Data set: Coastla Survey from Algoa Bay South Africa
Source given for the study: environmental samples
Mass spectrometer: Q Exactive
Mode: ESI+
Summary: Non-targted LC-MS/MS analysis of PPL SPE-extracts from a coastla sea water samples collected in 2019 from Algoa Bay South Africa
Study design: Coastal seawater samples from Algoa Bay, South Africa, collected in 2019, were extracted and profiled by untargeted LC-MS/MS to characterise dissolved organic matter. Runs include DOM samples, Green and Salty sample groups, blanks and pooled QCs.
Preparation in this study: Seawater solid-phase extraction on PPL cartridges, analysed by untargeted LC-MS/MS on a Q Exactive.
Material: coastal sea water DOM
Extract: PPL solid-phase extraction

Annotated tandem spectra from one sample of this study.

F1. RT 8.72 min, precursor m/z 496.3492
very strong (>50%): 86.0970 [C5H12N+]; 171.1126 [C8H15N2O2+]; 185.1286 [C9H17N2O2+]; 185.1647 [C10H21N2O+]; 284.1966 [C14H26N3O3+]; 383.2652 [C19H35N4O4+] | strong (20-50%): 143.1178 [C7H15N2O+]; 171.1490 [C9H19N2O+]; 199.1443 [C10H19N2O2+]; 199.1801 [C11H23N2O+]; 213.1599 [C11H21N2O2+]; 225.1599 [C12H21N2O2+]; 227.1755 [C12H23N2O2+]; 239.1752 [C13H23N2O2+]; 270.1811 [C13H24N3O3+]; 298.2127 [C15H28N3O3+]; 355.2698; 397.2798 | medium (5-20%): 126.1279 [C8H16N+]; 140.1437 [C9H18N+]; 157.1335 [C8H17N2O+]; 197.1645 [C11H21N2O+]; 211.1806 [C12H23N2O+]; 239.2111; 267.2062 [C13H25N5O+•]; 281.2223 [C16H29N2O2+]; 312.2286 [C16H30N3O3+]; 326.2425; 338.2431; 352.2612 [C19H34N3O3+]; 369.2856 [C19H37N4O3+]; 451.3287 [C24H43N4O4+]; 468.3537; 496.3528 [C25H46N5O5+ precursor] | weak (<5%): 253.2272 [C15H29N2O+]; 380.2916 [C21H38N3O3+]
Annotation?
Ion C25H46N5O5+, likely [M+H]+ of C25H45N5O5; structure open. Class: Carboxylic acids and derivatives.

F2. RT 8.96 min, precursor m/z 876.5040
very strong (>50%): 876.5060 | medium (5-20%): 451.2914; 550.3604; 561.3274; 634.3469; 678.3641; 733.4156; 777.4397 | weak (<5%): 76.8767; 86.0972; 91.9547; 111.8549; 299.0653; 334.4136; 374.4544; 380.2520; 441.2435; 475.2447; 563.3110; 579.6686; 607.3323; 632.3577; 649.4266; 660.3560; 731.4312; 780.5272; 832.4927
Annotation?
No annotation.

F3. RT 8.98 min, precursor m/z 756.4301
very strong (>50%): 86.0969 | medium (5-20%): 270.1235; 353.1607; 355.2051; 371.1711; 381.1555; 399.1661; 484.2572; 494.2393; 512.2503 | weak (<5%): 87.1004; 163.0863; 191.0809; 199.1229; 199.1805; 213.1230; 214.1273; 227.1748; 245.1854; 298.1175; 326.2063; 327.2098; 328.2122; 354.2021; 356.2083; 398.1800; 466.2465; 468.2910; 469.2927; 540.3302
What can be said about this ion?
No annotation.

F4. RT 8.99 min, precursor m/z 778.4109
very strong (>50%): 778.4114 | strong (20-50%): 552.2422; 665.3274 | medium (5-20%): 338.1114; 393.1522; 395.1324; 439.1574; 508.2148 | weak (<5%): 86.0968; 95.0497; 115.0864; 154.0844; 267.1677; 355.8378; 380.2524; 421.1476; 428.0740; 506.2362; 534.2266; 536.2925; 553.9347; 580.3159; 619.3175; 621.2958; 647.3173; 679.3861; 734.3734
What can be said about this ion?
No confident match or formula.

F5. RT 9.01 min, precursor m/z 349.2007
very strong (>50%): 79.0548 [C6H7+]; 91.0547 [C7H7+]; 93.0703 [C7H9+]; 95.0859 [C7H11+]; 105.0702 [C8H9+]; 107.0858 [C8H11+]; 109.1015 [C8H13+]; 119.0857 [C9H11+]; 131.0856 [C10H11+]; 133.1012 [C10H13+]; 135.0804 [C9H11O+]; 143.0855 [C11H11+]; 149.0961 [C10H13O+]; 165.0910 [C10H13O2+] | strong (20-50%): 81.0705 [C6H9+]; 117.0701 [C9H9+]; 121.1013 [C9H13+]; 137.0963 [C9H13O+]; 145.1010 [C11H13+]; 147.0804 [C10H11O+]; 147.1168 [C11H15+]; 151.0752 [C9H11O2+]; 157.1012 [C12H13+]; 159.1167 [C12H15+]; 161.0962 [C11H13O+]; 169.1012 [C13H13+]; 177.0910 [C11H13O2+]; 179.0706 [C10H11O3+]; 183.1168 [C14H15+]; 185.1325 [C14H17+]; 249.1639 [C19H21+]; 267.1741 [C19H23O+]; 269.1898 [C19H25O+]; 285.1846 [C19H25O2+]; 313.1797 [C20H25O3+]; 349.2003 [C20H29O5+ precursor]
What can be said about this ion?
Ion C20H29O5+, likely [M+H]+ of C20H28O5; structure open.

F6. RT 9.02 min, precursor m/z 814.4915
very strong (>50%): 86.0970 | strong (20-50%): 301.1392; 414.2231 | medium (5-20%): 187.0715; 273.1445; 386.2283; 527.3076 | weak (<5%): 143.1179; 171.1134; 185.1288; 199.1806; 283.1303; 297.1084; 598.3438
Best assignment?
No confident match or formula.

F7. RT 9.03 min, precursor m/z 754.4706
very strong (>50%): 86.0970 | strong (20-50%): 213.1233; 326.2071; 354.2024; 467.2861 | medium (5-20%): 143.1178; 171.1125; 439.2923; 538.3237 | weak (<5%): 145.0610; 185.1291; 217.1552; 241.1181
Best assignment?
No annotation.

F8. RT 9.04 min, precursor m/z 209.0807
very strong (>50%): 209.0807 [C11H13O4+ precursor] | medium (5-20%): 165.0546 [C9H9O3+]; 166.0624 [C9H10O3+•]; 181.0495; 194.0573 [C10H10O4+•] | weak (<5%): 79.0548 [C6H7+]; 91.0547 [C7H7+]; 92.0625; 93.0704 [C7H9+]; 95.0495 [C6H7O+]; 107.0494 [C7H7O+]; 107.0860; 108.0572; 109.0651 [C7H9O+]; 119.0494 [C8H7O+]; 120.0571 [C8H8O+•]; 121.0650 [C8H9O+]; 123.0442 [C7H7O2+]; 123.0806; 135.0439 [C8H7O2+]; 136.0520 [C8H8O2+•]; 137.0597 [C8H9O2+]; 147.0439 [C9H7O2+]; 148.0518 [C9H8O2+•]; 149.0598 [C9H9O2+]; 149.0960; 151.0390 [C8H7O3+]; 153.0546; 153.0909 [C9H13O2+]; 163.0274; 163.0392 [C9H7O3+]; 176.0468 [C10H8O3+•]; 179.0336 [C9H7O4+]; 193.0497 [C10H9O4+]
Identity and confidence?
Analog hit: 7,8-Dimethoxycoumarin | COc1ccc2ccc(=O)oc2c1OC | [M+H]+ | delta +2.0157 | +H2. That gives C11H12O4 ([M+H]+). Treat the relationship as a lead only.
